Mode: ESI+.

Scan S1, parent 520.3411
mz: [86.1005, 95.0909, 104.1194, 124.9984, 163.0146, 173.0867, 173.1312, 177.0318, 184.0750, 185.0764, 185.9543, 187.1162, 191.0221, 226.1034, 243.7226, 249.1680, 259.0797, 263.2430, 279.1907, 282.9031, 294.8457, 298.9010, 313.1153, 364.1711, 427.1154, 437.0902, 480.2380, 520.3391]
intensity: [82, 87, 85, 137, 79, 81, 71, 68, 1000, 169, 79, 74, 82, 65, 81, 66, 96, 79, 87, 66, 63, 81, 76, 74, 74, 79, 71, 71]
Composition C26H51NO7P+; not identified further. tR 6.4 min.
Annotated peaks: m/z 163.0146 C5H8O4P+; m/z 173.1312 C13H17+; m/z 177.0318 C6H10O4P+; m/z 184.0750 C12H10NO+; m/z 520.3391 precursor

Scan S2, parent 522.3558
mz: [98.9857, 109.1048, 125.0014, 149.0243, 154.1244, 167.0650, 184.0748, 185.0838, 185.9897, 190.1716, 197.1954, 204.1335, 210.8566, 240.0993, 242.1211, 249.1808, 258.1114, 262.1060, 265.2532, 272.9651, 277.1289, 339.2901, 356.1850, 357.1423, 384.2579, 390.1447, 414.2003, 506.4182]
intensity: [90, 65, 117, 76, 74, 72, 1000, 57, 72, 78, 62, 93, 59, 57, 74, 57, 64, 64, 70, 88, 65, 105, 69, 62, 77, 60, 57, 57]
Composition C26H53NO7P+; not identified further. tR 6.8 min.
Annotated peaks: m/z 149.0243 C8H5O3+; m/z 240.0993 C8H19NO5P+; m/z 265.2532 C18H33O+; m/z 339.2901 C21H39O3+; m/z 356.1850 C14H31NO7P+

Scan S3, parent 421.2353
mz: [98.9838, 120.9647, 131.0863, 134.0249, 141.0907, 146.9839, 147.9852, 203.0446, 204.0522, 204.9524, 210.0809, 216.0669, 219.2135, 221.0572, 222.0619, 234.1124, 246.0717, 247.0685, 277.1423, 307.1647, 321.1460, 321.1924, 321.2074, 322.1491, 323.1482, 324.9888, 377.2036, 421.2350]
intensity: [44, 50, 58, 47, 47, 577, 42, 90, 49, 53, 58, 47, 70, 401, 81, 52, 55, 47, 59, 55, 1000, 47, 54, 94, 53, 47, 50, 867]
Level 3: C18H39O7P | [M+Na]+ | Tri(butoxyethyl)phosphate or isomer | CCCCOCCOP(=O)(OCCOCCCC)OCCOCCCC. Compound class: Organic acids and derivatives > Organic phosphoric acids and derivatives. tR 7.1 min.
Annotated peaks: m/z 141.0907 C8H13O2+; m/z 146.9839 C4H4O4P+; m/z 203.0446 C6H13NaO4P+; m/z 321.1460 C12H27NaO6P+; m/z 421.2350 precursor

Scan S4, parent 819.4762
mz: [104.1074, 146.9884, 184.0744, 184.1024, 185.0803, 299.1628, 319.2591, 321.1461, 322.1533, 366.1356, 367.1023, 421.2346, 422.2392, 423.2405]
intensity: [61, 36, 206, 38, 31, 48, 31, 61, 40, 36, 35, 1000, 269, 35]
Composition C36H78NaO14P2+; not identified further. Class: Organic phosphoric acids and derivatives. tR 7.1 min.

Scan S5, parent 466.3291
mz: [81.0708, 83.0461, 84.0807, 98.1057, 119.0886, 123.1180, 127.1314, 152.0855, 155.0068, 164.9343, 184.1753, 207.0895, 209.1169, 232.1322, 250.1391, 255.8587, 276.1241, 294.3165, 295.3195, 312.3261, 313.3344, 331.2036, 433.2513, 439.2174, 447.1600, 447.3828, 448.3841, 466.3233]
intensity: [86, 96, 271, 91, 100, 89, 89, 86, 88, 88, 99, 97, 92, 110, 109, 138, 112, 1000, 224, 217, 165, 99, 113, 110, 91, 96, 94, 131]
Composition C23H49NO6P+; not identified further. tR 7.6 min.
Annotated peaks: m/z 81.0708 C6H9+; m/z 84.0807 C5H10N+; m/z 123.1180 C9H15+; m/z 209.1169 C12H17O3+; m/z 232.1322 C14H18NO2+; m/z 294.3165 C20H40N+; m/z 312.3261 C20H42NO+

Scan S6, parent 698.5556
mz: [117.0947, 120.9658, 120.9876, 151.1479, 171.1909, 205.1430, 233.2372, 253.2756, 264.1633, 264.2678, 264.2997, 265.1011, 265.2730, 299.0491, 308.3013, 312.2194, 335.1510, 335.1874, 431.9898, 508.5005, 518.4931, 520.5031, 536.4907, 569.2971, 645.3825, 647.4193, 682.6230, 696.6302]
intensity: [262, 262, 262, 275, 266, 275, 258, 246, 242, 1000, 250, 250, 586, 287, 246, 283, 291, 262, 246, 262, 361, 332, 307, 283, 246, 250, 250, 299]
hexosylceramide; HexCer 18:1;O2/16:1; C40H75NO8; [M+H]+. Double-bond positions are not determined. tR 10.7 min.
Annotated peaks: m/z 151.1479 C11H19+; m/z 205.1430 C10H21O4+; m/z 264.2678 C18H34N+; m/z 312.2194 C17H30NO4+; m/z 335.1510 C18H23O6+; m/z 335.1874 C19H27O5+; m/z 518.4931 C34H64NO2+

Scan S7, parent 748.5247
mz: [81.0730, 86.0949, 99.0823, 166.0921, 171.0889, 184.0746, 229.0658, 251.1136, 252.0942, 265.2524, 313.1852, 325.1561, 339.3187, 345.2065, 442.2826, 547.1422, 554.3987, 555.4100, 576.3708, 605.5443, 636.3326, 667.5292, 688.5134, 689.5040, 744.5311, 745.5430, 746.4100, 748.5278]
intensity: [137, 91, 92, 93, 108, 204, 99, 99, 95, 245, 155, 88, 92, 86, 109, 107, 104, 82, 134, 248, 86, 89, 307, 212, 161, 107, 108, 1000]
Precursor ion composition C43H75NO7P+; no structure assigned. tR 10.9 min.
Annotated peaks: m/z 229.0658 C17H9O+; m/z 265.2524 C18H33O+; m/z 554.3987 C31H57NO5P+; m/z 748.5278 precursor

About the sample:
Source given for the study: Homo sapiens
Mass spectrometer: maXis
Preparation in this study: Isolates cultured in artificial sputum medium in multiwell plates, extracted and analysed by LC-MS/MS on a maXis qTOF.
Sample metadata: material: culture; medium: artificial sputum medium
Study: CF Strains ASM Media
Tags: Cystic Fibrosis, isolates, pathogen
